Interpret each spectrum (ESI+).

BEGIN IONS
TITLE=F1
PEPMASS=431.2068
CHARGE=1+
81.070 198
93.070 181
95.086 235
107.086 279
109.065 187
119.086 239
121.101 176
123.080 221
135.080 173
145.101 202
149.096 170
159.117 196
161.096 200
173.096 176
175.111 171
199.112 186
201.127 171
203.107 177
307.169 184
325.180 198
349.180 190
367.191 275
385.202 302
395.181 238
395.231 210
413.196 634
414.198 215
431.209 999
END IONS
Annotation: No annotation. Eluted at 450 s.

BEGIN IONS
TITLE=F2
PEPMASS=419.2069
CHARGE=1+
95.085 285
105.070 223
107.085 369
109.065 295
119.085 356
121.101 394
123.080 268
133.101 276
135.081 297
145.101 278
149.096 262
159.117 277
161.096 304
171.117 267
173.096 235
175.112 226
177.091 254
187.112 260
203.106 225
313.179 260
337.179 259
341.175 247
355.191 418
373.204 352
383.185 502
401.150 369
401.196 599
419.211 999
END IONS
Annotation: No confident match or formula. Eluted at 451 s.

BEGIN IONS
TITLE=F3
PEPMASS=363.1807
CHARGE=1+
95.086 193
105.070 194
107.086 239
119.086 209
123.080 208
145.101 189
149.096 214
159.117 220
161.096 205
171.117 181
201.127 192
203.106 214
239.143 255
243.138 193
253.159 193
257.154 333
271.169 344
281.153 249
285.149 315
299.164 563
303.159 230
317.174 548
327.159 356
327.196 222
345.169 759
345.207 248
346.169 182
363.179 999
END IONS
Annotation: Fragments: 345.169 C20H25O5+, 327.159 C20H23O4+, 317.174 C19H25O4+, 299.164 C19H23O3+, 271.169 C18H23O2+, 257.154 C17H21O2+. Likely formula C20H26O6 ([M+H]+, ion C20H27O6+). Eluted at 451 s.

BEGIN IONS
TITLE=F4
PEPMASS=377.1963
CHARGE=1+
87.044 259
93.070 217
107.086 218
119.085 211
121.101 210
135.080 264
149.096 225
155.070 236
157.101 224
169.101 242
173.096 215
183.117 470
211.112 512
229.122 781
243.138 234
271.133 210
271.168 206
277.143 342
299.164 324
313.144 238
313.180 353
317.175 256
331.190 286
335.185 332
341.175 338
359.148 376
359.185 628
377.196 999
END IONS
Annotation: The ion is C21H29O6+. Eluted at 451 s.

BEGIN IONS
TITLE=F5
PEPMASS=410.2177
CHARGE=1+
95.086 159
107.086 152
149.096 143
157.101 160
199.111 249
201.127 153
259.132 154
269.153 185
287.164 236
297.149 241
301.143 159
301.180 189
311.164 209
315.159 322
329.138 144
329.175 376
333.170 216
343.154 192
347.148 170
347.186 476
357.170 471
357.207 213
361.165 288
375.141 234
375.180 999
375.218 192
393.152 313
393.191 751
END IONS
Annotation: Fragments: 393.191 C21H29O7+, 375.180 C21H27O6+. Likely formula C21H28O7 ([M+NH4]+, ion C21H32NO7+). Eluted at 452 s.

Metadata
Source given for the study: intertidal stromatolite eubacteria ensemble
Instrument: Q Exactive
This injection: material: pool water (dissolved organic matter); method: C18 reverse phase, positive ESI, Q Exactive; site: S1; extract: methanol (100%); setting: stromatolite barrage pool
Project: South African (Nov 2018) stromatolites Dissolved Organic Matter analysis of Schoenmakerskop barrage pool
